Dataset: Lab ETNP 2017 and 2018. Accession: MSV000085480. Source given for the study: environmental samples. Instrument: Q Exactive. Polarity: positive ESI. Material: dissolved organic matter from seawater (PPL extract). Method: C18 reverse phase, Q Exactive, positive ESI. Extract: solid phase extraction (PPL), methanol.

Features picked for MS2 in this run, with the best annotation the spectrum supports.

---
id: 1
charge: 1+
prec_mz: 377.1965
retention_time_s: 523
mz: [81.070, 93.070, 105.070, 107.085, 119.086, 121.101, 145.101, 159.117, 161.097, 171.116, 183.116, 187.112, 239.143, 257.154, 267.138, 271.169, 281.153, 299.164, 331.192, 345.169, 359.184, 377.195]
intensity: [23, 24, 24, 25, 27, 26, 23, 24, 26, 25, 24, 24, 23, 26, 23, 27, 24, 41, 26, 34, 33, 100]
Likely formula C21H28O6 ([M+H]+, ion C21H29O6+). Likely class: Prenol lipids. (p = 0.86).
Peaks:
- 377.195 = C21H29O6+ precursor
- 359.184 = C21H27O5+ (H2O lost)
- 345.169 = C20H25O5+ (CH4O lost)
- 299.164 = C19H23O3+ (C2H6O3 lost)
- 281.153 = C19H21O2+ (C2H8O4 lost)
- 271.169 = C18H23O2+
- 267.138 = C18H19O2+
- 257.154 = C17H21O2+
- 239.143 = C17H19O+
- 187.112 = C13H15O+
- 183.116 = C14H15+
- 171.116 = C13H15+
- 161.097 = C11H13O+
- 159.117 = C12H15+
- 121.101 = C9H13+
- 119.086 = C9H11+
- 107.085 = C8H11+
- 105.070 = C8H9+
- 93.070 = C7H9+
- 81.070 = C6H9+

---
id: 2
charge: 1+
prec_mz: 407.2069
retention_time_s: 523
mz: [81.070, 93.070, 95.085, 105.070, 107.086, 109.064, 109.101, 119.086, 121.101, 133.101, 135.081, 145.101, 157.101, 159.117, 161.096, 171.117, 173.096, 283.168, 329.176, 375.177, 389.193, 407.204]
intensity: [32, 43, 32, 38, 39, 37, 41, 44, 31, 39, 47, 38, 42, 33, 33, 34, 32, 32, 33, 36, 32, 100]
Likely formula C22H30O7 ([M+H]+, ion C22H31O7+). (p = 0.83).
Peaks:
- 407.204 = C22H31O7+ precursor
- 329.176 = C20H25O4+ (C2H6O3 lost)
- 283.168 = C19H23O2+
- 173.096 = C12H13O+
- 171.117 = C13H15+
- 161.096 = C11H13O+
- 159.117 = C12H15+
- 157.101 = C12H13+
- 135.081 = C9H11O+
- 121.101 = C9H13+
- 119.086 = C9H11+
- 109.101 = C8H13+
- 109.064 = C7H9O+
- 107.086 = C8H11+
- 105.070 = C8H9+
- 95.085 = C7H11+
- 93.070 = C7H9+
- 81.070 = C6H9+

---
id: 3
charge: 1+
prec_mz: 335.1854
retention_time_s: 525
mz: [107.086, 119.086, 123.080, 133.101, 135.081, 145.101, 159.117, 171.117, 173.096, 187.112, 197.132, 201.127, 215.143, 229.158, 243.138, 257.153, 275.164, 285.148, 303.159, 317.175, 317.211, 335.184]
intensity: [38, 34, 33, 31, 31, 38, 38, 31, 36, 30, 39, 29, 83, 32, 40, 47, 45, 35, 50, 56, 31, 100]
Ion formula C19H27O5+; adduct and structure open. (p = 1.00).
Peaks:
- 335.184 = C19H27O5+ precursor
- 317.175 = C19H25O4+ (H2O lost)
- 303.159 = C18H23O4+ (CH4O lost)
- 285.148 = C18H21O3+ (CH6O2 lost)
- 275.164 = C17H23O3+ (C2H4O2 lost)
- 257.153 = C17H21O2+ (C2H6O3 lost)
- 243.138 = C16H19O2+ (C3H8O3 lost)
- 229.158 = C16H21O+
- 215.143 = C15H19O+
- 201.127 = C14H17O+
- 197.132 = C15H17+
- 187.112 = C13H15O+
- 173.096 = C12H13O+
- 171.117 = C13H15+
- 159.117 = C12H15+
- 135.081 = C9H11O+
- 123.080 = C8H11O+
- 119.086 = C9H11+
- 107.086 = C8H11+

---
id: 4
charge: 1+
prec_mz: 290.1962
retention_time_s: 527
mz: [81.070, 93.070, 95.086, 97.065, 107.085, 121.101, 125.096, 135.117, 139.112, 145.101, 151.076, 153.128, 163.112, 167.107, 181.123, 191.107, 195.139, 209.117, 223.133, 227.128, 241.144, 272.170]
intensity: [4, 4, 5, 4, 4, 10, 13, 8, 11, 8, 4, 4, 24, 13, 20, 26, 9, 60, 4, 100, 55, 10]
Likely formula C14H24O5 ([M+NH4]+, ion C14H28NO5+). (p = 0.98).
Peaks:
- 241.144 = C13H21O4+ (CH7NO lost)
- 227.128 = C12H19O4+ (C2H9NO lost)
- 223.133 = C13H19O3+ (CH9NO2 lost)
- 209.117 = C12H17O3+ (C2H11NO2 lost)
- 195.139 = C12H19O2+ (C2H9NO3 lost)
- 191.107 = C12H15O2+ (C2H13NO3 lost)
- 181.123 = C11H17O2+
- 163.112 = C11H15O+
- 139.112 = C9H15O+
- 135.117 = C10H15+
- 125.096 = C8H13O+
- 121.101 = C9H13+
- 95.086 = C7H11+

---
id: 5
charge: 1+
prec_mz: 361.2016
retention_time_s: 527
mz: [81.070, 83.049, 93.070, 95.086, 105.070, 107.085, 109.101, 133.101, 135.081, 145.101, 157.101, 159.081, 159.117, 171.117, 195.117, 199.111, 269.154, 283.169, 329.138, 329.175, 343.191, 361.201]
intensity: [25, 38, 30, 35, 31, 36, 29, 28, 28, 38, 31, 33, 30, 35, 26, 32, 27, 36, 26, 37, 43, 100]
Ion formula C21H29O5+; adduct and structure open. (p = 1.00).
Peaks:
- 361.201 = C21H29O5+ precursor
- 343.191 = C21H27O4+ (H2O lost)
- 329.175 = C20H25O4+ (CH4O lost)
- 283.169 = C19H23O2+ (C2H6O3 lost)
- 269.154 = C18H21O2+ (C3H8O3 lost)
- 199.111 = C14H15O+
- 195.117 = C15H15+
- 171.117 = C13H15+
- 159.117 = C12H15+
- 159.081 = C11H11O+
- 157.101 = C12H13+
- 135.081 = C9H11O+
- 109.101 = C8H13+
- 107.085 = C8H11+
- 105.070 = C8H9+
- 95.086 = C7H11+
- 93.070 = C7H9+
- 83.049 = C5H7O+
- 81.070 = C6H9+

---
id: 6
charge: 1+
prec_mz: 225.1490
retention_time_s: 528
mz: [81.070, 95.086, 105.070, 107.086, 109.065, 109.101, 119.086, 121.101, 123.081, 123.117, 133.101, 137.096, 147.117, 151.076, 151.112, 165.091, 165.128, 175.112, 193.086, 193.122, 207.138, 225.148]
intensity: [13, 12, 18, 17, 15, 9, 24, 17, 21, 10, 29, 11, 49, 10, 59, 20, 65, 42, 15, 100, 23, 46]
Likely formula C13H20O3 ([M+H]+, ion C13H21O3+). (p = 1.00).
Peaks:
- 225.148 = C13H21O3+ precursor
- 207.138 = C13H19O2+ (H2O lost)
- 193.122 = C12H17O2+ (CH4O lost)
- 175.112 = C12H15O+ (CH6O2 lost)
- 165.128 = C11H17O+ (C2H4O2 lost)
- 165.091 = C10H13O2+ (C3H8O lost)
- 151.112 = C10H15O+ (C3H6O2 lost)
- 151.076 = C9H11O2+ (C4H10O lost)
- 147.117 = C11H15+ (C2H6O3 lost)
- 137.096 = C9H13O+ (C4H8O2 lost)
- 123.117 = C9H15+
- 123.081 = C8H11O+
- 121.101 = C9H13+
- 119.086 = C9H11+
- 109.101 = C8H13+
- 109.065 = C7H9O+
- 107.086 = C8H11+
- 105.070 = C8H9+
- 95.086 = C7H11+
- 81.070 = C6H9+

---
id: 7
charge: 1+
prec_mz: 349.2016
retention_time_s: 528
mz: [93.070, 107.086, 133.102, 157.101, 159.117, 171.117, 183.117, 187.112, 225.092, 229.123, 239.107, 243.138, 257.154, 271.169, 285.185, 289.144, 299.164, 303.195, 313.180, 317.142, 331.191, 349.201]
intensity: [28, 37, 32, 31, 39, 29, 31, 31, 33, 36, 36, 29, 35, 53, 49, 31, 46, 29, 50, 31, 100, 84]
Ion formula C20H29O5+; adduct and structure open. (p = 1.00).
Peaks:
- 349.201 = C20H29O5+ precursor
- 331.191 = C20H27O4+ (H2O lost)
- 313.180 = C20H25O3+ (2 H2O lost)
- 303.195 = C19H27O3+ (CH2O2 lost)
- 299.164 = C19H23O3+ (CH6O2 lost)
- 289.144 = C17H21O4+ (C3H8O lost)
- 285.185 = C19H25O2+ (CH2O2 + H2O lost)
- 271.169 = C18H23O2+ (C2H6O3 lost)
- 257.154 = C17H21O2+ (C3H8O3 lost)
- 243.138 = C16H19O2+
- 229.123 = C15H17O2+
- 187.112 = C13H15O+
- 183.117 = C14H15+
- 171.117 = C13H15+
- 159.117 = C12H15+
- 157.101 = C12H13+
- 107.086 = C8H11+
- 93.070 = C7H9+

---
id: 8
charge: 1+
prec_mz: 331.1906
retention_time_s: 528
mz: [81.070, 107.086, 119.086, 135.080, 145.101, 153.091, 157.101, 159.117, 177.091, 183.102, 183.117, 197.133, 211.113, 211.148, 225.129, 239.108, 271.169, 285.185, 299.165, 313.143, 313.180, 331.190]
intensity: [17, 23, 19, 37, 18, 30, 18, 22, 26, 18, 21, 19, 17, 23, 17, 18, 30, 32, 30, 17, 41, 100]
Ion formula C20H27O4+; adduct and structure open. (p = 1.00).
Peaks:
- 331.190 = C20H27O4+ precursor
- 313.180 = C20H25O3+ (H2O lost)
- 299.165 = C19H23O3+ (CH4O lost)
- 285.185 = C19H25O2+ (CH2O2 lost)
- 271.169 = C18H23O2+ (C2H4O2 lost)
- 211.148 = C16H19+
- 197.133 = C15H17+
- 183.117 = C14H15+
- 183.102 = C10H15O3+
- 177.091 = C11H13O2+
- 159.117 = C12H15+
- 157.101 = C12H13+
- 153.091 = C9H13O2+
- 135.080 = C9H11O+
- 119.086 = C9H11+
- 107.086 = C8H11+
- 81.070 = C6H9+

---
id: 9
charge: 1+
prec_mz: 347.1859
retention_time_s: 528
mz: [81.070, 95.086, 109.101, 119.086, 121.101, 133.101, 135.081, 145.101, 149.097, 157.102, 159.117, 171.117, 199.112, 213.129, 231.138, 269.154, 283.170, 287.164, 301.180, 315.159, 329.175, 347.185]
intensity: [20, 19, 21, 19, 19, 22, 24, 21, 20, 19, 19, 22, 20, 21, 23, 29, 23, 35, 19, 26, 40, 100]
Ion formula C20H27O5+; adduct and structure open. (p = 1.00).
Peaks:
- 347.185 = C20H27O5+ precursor
- 329.175 = C20H25O4+ (H2O lost)
- 315.159 = C19H23O4+ (CH4O lost)
- 301.180 = C19H25O3+ (CH2O2 lost)
- 287.164 = C18H23O3+ (C2H4O2 lost)
- 283.170 = C19H23O2+ (CH2O2 + H2O lost)
- 269.154 = C18H21O2+ (C2H6O3 lost)
- 231.138 = C15H19O2+
- 199.112 = C14H15O+
- 171.117 = C13H15+
- 159.117 = C12H15+
- 157.102 = C12H13+
- 149.097 = C10H13O+
- 135.081 = C9H11O+
- 121.101 = C9H13+
- 119.086 = C9H11+
- 109.101 = C8H13+
- 95.086 = C7H11+
- 81.070 = C6H9+

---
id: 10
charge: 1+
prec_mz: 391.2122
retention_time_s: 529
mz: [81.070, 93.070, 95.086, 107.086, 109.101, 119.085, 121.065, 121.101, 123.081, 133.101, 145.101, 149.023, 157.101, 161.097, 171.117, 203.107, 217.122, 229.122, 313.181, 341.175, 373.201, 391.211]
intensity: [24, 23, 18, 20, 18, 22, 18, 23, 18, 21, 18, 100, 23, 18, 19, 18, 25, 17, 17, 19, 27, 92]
Ion formula C22H31O6+; adduct and structure open. (p = 1.00).
Peaks:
- 391.211 = C22H31O6+ precursor
- 373.201 = C22H29O5+ (H2O lost)
- 341.175 = C21H25O4+ (CH6O2 lost)
- 313.181 = C20H25O3+ (C2H6O3 lost)
- 229.122 = C15H17O2+
- 217.122 = C14H17O2+
- 203.107 = C13H15O2+
- 171.117 = C13H15+
- 161.097 = C11H13O+
- 157.101 = C12H13+
- 149.023 = C8H5O3+
- 123.081 = C8H11O+
- 121.101 = C9H13+
- 121.065 = C8H9O+
- 119.085 = C9H11+
- 109.101 = C8H13+
- 107.086 = C8H11+
- 95.086 = C7H11+
- 93.070 = C7H9+
- 81.070 = C6H9+

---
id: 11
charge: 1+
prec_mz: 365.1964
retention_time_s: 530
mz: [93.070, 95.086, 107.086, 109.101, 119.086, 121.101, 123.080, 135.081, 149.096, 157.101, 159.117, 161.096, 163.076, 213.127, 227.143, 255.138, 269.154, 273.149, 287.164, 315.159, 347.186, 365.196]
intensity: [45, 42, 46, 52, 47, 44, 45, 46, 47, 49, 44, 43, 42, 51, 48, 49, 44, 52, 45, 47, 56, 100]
Ion formula C20H29O6+; adduct and structure open. (p = 1.00).
Peaks:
- 365.196 = C20H29O6+ precursor
- 347.186 = C20H27O5+ (H2O lost)
- 315.159 = C19H23O4+ (CH6O2 lost)
- 287.164 = C18H23O3+ (C2H6O3 lost)
- 273.149 = C17H21O3+ (C3H8O3 lost)
- 269.154 = C18H21O2+ (C2H8O4 lost)
- 255.138 = C17H19O2+
- 227.143 = C16H19O+
- 213.127 = C15H17O+
- 163.076 = C10H11O2+
- 161.096 = C11H13O+
- 159.117 = C12H15+
- 157.101 = C12H13+
- 149.096 = C10H13O+
- 135.081 = C9H11O+
- 123.080 = C8H11O+
- 121.101 = C9H13+
- 119.086 = C9H11+
- 109.101 = C8H13+
- 107.086 = C8H11+
- 95.086 = C7H11+
- 93.070 = C7H9+

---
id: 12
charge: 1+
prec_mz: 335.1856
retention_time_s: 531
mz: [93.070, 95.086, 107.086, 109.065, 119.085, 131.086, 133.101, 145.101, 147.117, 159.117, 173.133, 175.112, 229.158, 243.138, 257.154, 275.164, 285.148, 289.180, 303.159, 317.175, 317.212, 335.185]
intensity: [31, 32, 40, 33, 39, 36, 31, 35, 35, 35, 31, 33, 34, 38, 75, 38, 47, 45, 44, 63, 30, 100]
Ion formula C19H27O5+; adduct and structure open. (p = 1.00).
Peaks:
- 335.185 = C19H27O5+ precursor
- 317.175 = C19H25O4+ (H2O lost)
- 303.159 = C18H23O4+ (CH4O lost)
- 289.180 = C18H25O3+ (CH2O2 lost)
- 285.148 = C18H21O3+ (CH6O2 lost)
- 275.164 = C17H23O3+ (C2H4O2 lost)
- 257.154 = C17H21O2+ (C2H6O3 lost)
- 243.138 = C16H19O2+ (C3H8O3 lost)
- 229.158 = C16H21O+
- 175.112 = C12H15O+
- 173.133 = C13H17+
- 159.117 = C12H15+
- 147.117 = C11H15+
- 131.086 = C10H11+
- 119.085 = C9H11+
- 109.065 = C7H9O+
- 107.086 = C8H11+
- 95.086 = C7H11+
- 93.070 = C7H9+

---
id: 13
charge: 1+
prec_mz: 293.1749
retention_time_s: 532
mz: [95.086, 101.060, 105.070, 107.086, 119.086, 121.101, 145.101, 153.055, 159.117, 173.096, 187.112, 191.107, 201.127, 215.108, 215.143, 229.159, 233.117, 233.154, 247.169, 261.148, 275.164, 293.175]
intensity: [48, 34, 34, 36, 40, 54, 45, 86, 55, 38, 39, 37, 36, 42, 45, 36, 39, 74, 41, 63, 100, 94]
Ion formula C17H25O4+; adduct and structure open. (p = 1.00).
Peaks:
- 293.175 = C17H25O4+ precursor
- 275.164 = C17H23O3+ (H2O lost)
- 261.148 = C16H21O3+ (CH4O lost)
- 247.169 = C16H23O2+ (CH2O2 lost)
- 233.154 = C15H21O2+ (C2H4O2 lost)
- 233.117 = C14H17O3+ (C3H8O lost)
- 229.159 = C16H21O+ (CH2O2 + H2O lost)
- 215.143 = C15H19O+ (C2H6O3 lost)
- 215.108 = C14H15O2+ (C3H10O2 lost)
- 201.127 = C14H17O+ (C3H8O3 lost)
- 191.107 = C12H15O2+
- 187.112 = C13H15O+
- 173.096 = C12H13O+
- 159.117 = C12H15+
- 153.055 = C8H9O3+
- 121.101 = C9H13+
- 119.086 = C9H11+
- 107.086 = C8H11+
- 105.070 = C8H9+
- 101.060 = C5H9O2+
- 95.086 = C7H11+

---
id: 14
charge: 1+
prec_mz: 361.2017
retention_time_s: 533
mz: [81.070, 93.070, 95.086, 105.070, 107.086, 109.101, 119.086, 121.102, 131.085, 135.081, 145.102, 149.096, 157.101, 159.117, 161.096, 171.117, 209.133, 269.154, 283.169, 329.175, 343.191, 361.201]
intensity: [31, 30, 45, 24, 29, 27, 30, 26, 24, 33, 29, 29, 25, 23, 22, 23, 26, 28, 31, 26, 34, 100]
Ion formula C21H29O5+; adduct and structure open. (p = 1.00).
Peaks:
- 361.201 = C21H29O5+ precursor
- 343.191 = C21H27O4+ (H2O lost)
- 329.175 = C20H25O4+ (CH4O lost)
- 283.169 = C19H23O2+ (C2H6O3 lost)
- 269.154 = C18H21O2+ (C3H8O3 lost)
- 209.133 = C16H17+
- 171.117 = C13H15+
- 161.096 = C11H13O+
- 159.117 = C12H15+
- 157.101 = C12H13+
- 149.096 = C10H13O+
- 135.081 = C9H11O+
- 131.085 = C10H11+
- 121.102 = C9H13+
- 119.086 = C9H11+
- 109.101 = C8H13+
- 107.086 = C8H11+
- 105.070 = C8H9+
- 95.086 = C7H11+
- 93.070 = C7H9+
- 81.070 = C6H9+

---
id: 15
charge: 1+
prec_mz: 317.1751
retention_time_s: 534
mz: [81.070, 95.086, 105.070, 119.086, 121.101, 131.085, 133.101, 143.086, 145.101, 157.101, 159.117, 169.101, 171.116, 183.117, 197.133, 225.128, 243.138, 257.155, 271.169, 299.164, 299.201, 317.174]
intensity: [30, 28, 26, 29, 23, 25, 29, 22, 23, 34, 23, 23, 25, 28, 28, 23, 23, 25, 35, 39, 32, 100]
Ion formula C19H25O4+; adduct and structure open. (p = 1.00).
Peaks:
- 317.174 = C19H25O4+ precursor
- 299.164 = C19H23O3+ (H2O lost)
- 271.169 = C18H23O2+ (CH2O2 lost)
- 257.155 = C17H21O2+ (C2H4O2 lost)
- 243.138 = C16H19O2+ (C3H6O2 lost)
- 225.128 = C16H17O+ (C3H8O3 lost)
- 197.133 = C15H17+
- 183.117 = C14H15+
- 171.116 = C13H15+
- 169.101 = C13H13+
- 159.117 = C12H15+
- 157.101 = C12H13+
- 143.086 = C11H11+
- 131.085 = C10H11+
- 121.101 = C9H13+
- 119.086 = C9H11+
- 105.070 = C8H9+
- 95.086 = C7H11+
- 81.070 = C6H9+

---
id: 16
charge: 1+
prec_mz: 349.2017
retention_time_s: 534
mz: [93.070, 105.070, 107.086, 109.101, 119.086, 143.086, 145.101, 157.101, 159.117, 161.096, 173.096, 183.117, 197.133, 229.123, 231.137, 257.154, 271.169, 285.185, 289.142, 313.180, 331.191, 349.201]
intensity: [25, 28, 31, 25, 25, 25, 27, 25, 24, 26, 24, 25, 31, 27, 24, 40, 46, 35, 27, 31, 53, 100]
Ion formula C20H29O5+; adduct and structure open. (p = 1.00).
Peaks:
- 349.201 = C20H29O5+ precursor
- 331.191 = C20H27O4+ (H2O lost)
- 313.180 = C20H25O3+ (2 H2O lost)
- 289.142 = C17H21O4+ (C3H8O lost)
- 285.185 = C19H25O2+ (CH2O2 + H2O lost)
- 271.169 = C18H23O2+ (C2H6O3 lost)
- 257.154 = C17H21O2+ (C3H8O3 lost)
- 231.137 = C15H19O2+
- 229.123 = C15H17O2+
- 197.133 = C15H17+
- 183.117 = C14H15+
- 173.096 = C12H13O+
- 161.096 = C11H13O+
- 159.117 = C12H15+
- 157.101 = C12H13+
- 143.086 = C11H11+
- 119.086 = C9H11+
- 109.101 = C8H13+
- 107.086 = C8H11+
- 105.070 = C8H9+
- 93.070 = C7H9+

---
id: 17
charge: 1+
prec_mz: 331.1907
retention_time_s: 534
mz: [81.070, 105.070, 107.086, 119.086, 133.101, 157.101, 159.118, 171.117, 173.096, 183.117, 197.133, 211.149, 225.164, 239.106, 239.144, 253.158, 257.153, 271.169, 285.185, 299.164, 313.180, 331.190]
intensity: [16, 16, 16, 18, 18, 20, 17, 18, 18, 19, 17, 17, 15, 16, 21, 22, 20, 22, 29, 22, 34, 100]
Ion formula C20H27O4+; adduct and structure open. (p = 0.99).
Peaks:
- 331.190 = C20H27O4+ precursor
- 313.180 = C20H25O3+ (H2O lost)
- 299.164 = C19H23O3+ (CH4O lost)
- 285.185 = C19H25O2+ (CH2O2 lost)
- 271.169 = C18H23O2+ (C2H4O2 lost)
- 257.153 = C17H21O2+ (C3H6O2 lost)
- 253.158 = C18H21O+ (C2H6O3 lost)
- 239.144 = C17H19O+ (C3H8O3 lost)
- 225.164 = C17H21+
- 211.149 = C16H19+
- 197.133 = C15H17+
- 183.117 = C14H15+
- 173.096 = C12H13O+
- 171.117 = C13H15+
- 157.101 = C12H13+
- 119.086 = C9H11+
- 107.086 = C8H11+
- 105.070 = C8H9+
- 81.070 = C6H9+

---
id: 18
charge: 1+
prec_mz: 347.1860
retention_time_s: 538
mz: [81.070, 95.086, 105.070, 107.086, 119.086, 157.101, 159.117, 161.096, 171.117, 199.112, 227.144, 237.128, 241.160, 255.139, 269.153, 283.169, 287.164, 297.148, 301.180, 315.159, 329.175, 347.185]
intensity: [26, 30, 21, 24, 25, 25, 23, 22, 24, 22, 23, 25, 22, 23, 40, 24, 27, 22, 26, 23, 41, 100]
Ion formula C20H27O5+; adduct and structure open. (p = 1.00).
Peaks:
- 347.185 = C20H27O5+ precursor
- 329.175 = C20H25O4+ (H2O lost)
- 315.159 = C19H23O4+ (CH4O lost)
- 301.180 = C19H25O3+ (CH2O2 lost)
- 297.148 = C19H21O3+ (CH6O2 lost)
- 287.164 = C18H23O3+ (C2H4O2 lost)
- 283.169 = C19H23O2+ (CH2O2 + H2O lost)
- 269.153 = C18H21O2+ (C2H6O3 lost)
- 255.139 = C17H19O2+ (C3H8O3 lost)
- 237.128 = C17H17O+
- 227.144 = C16H19O+
- 199.112 = C14H15O+
- 171.117 = C13H15+
- 161.096 = C11H13O+
- 159.117 = C12H15+
- 157.101 = C12H13+
- 119.086 = C9H11+
- 107.086 = C8H11+
- 105.070 = C8H9+
- 95.086 = C7H11+
- 81.070 = C6H9+

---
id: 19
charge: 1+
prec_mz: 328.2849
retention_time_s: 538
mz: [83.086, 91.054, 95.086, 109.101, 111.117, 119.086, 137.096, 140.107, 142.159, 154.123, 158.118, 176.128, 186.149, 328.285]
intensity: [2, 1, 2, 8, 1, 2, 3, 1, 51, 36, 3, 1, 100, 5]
Tentative composition C19H38NO3+. (p = 0.88).
Peaks:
- 328.285 = C19H38NO3+ precursor
- 186.149 = C10H20NO2+
- 154.123 = C9H16NO+
- 142.159 = C9H20N+
- 109.101 = C8H13+

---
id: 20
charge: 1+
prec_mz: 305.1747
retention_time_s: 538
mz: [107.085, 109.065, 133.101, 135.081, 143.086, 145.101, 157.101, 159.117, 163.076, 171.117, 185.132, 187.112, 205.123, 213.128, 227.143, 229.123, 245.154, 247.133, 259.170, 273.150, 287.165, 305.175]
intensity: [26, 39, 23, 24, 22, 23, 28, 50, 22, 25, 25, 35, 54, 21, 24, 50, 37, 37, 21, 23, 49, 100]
Ion formula C18H25O4+; adduct and structure open. (p = 1.00).
Peaks:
- 305.175 = C18H25O4+ precursor
- 287.165 = C18H23O3+ (H2O lost)
- 259.170 = C17H23O2+ (CH2O2 lost)
- 247.133 = C15H19O3+ (C3H6O lost)
- 245.154 = C16H21O2+ (C2H4O2 lost)
- 229.123 = C15H17O2+ (C3H8O2 lost)
- 227.143 = C16H19O+ (C2H6O3 lost)
- 213.128 = C15H17O+ (C3H8O3 lost)
- 205.123 = C13H17O2+
- 187.112 = C13H15O+
- 185.132 = C14H17+
- 171.117 = C13H15+
- 163.076 = C10H11O2+
- 159.117 = C12H15+
- 157.101 = C12H13+
- 143.086 = C11H11+
- 135.081 = C9H11O+
- 109.065 = C7H9O+
- 107.085 = C8H11+

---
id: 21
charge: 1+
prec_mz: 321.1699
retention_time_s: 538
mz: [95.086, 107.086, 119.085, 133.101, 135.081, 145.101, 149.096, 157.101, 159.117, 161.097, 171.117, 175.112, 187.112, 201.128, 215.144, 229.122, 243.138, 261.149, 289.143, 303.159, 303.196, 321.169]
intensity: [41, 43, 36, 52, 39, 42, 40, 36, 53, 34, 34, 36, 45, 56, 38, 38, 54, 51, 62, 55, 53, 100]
Likely formula C18H24O5 ([M+H]+, ion C18H25O5+). (p = 0.86).
Peaks:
- 321.169 = C18H25O5+ precursor
- 303.159 = C18H23O4+ (H2O lost)
- 289.143 = C17H21O4+ (CH4O lost)
- 261.149 = C16H21O3+ (C2H4O2 lost)
- 243.138 = C16H19O2+ (C2H6O3 lost)
- 229.122 = C15H17O2+ (C3H8O3 lost)
- 215.144 = C15H19O+
- 201.128 = C14H17O+
- 187.112 = C13H15O+
- 175.112 = C12H15O+
- 171.117 = C13H15+
- 161.097 = C11H13O+
- 159.117 = C12H15+
- 157.101 = C12H13+
- 149.096 = C10H13O+
- 135.081 = C9H11O+
- 119.085 = C9H11+
- 107.086 = C8H11+
- 95.086 = C7H11+

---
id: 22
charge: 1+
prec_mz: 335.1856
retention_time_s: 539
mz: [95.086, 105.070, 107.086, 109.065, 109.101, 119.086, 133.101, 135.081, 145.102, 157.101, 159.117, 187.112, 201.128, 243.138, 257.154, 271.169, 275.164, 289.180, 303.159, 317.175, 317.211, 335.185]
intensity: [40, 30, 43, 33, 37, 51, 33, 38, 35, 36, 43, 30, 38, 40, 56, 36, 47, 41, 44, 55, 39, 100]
Ion formula C19H27O5+; adduct and structure open. (p = 1.00).
Peaks:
- 335.185 = C19H27O5+ precursor
- 317.175 = C19H25O4+ (H2O lost)
- 303.159 = C18H23O4+ (CH4O lost)
- 289.180 = C18H25O3+ (CH2O2 lost)
- 275.164 = C17H23O3+ (C2H4O2 lost)
- 271.169 = C18H23O2+ (CH2O2 + H2O lost)
- 257.154 = C17H21O2+ (C2H6O3 lost)
- 243.138 = C16H19O2+ (C3H8O3 lost)
- 201.128 = C14H17O+
- 187.112 = C13H15O+
- 159.117 = C12H15+
- 157.101 = C12H13+
- 135.081 = C9H11O+
- 119.086 = C9H11+
- 109.101 = C8H13+
- 109.065 = C7H9O+
- 107.086 = C8H11+
- 105.070 = C8H9+
- 95.086 = C7H11+

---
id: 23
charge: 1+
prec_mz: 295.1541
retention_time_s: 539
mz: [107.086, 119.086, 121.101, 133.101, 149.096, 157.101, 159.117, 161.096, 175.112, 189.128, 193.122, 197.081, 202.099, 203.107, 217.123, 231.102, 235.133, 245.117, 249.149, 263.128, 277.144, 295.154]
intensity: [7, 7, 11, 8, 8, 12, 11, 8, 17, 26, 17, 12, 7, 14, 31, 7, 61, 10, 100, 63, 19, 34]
Likely formula C16H22O5 ([M+H]+, ion C16H23O5+). (p = 0.88).
Peaks:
- 295.154 = C16H23O5+ precursor
- 277.144 = C16H21O4+ (H2O lost)
- 263.128 = C15H19O4+ (CH4O lost)
- 249.149 = C15H21O3+ (CH2O2 lost)
- 245.117 = C15H17O3+ (CH6O2 lost)
- 235.133 = C14H19O3+ (C2H4O2 lost)
- 231.102 = C14H15O3+ (C2H8O2 lost)
- 217.123 = C14H17O2+ (C2H6O3 lost)
- 203.107 = C13H15O2+ (C3H8O3 lost)
- 197.081 = C10H13O4+ (C6H10O lost)
- 193.122 = C12H17O2+
- 189.128 = C13H17O+
- 175.112 = C12H15O+
- 161.096 = C11H13O+
- 159.117 = C12H15+
- 157.101 = C12H13+
- 149.096 = C10H13O+
- 121.101 = C9H13+
- 119.086 = C9H11+
- 107.086 = C8H11+

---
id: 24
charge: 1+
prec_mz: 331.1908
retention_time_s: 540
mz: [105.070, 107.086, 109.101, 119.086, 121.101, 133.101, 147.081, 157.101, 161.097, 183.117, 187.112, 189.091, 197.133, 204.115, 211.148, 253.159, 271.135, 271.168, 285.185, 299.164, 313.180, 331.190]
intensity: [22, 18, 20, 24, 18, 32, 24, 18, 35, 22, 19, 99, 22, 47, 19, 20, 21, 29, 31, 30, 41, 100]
Ion formula C20H27O4+; adduct and structure open. (p = 1.00).
Peaks:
- 331.190 = C20H27O4+ precursor
- 313.180 = C20H25O3+ (H2O lost)
- 299.164 = C19H23O3+ (CH4O lost)
- 285.185 = C19H25O2+ (CH2O2 lost)
- 271.168 = C18H23O2+ (C2H4O2 lost)
- 253.159 = C18H21O+ (C2H6O3 lost)
- 211.148 = C16H19+
- 204.115 = C13H16O2+•
- 197.133 = C15H17+
- 189.091 = C12H13O2+
- 187.112 = C13H15O+
- 183.117 = C14H15+
- 161.097 = C11H13O+
- 157.101 = C12H13+
- 147.081 = C10H11O+
- 121.101 = C9H13+
- 119.086 = C9H11+
- 109.101 = C8H13+
- 107.086 = C8H11+
- 105.070 = C8H9+

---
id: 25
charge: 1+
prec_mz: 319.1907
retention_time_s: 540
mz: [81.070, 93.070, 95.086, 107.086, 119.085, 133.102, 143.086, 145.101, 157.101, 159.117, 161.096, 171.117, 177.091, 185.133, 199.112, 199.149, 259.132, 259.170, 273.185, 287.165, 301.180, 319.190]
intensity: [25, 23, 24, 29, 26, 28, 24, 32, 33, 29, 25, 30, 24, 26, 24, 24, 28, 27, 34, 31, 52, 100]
Ion formula C19H27O4+; adduct and structure open. (p = 1.00).
Peaks:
- 319.190 = C19H27O4+ precursor
- 301.180 = C19H25O3+ (H2O lost)
- 287.165 = C18H23O3+ (CH4O lost)
- 273.185 = C18H25O2+ (CH2O2 lost)
- 259.170 = C17H23O2+ (C2H4O2 lost)
- 259.132 = C16H19O3+ (C3H8O lost)
- 199.149 = C15H19+
- 199.112 = C14H15O+
- 185.133 = C14H17+
- 177.091 = C11H13O2+
- 171.117 = C13H15+
- 161.096 = C11H13O+
- 159.117 = C12H15+
- 157.101 = C12H13+
- 143.086 = C11H11+
- 119.085 = C9H11+
- 107.086 = C8H11+
- 95.086 = C7H11+
- 93.070 = C7H9+
- 81.070 = C6H9+
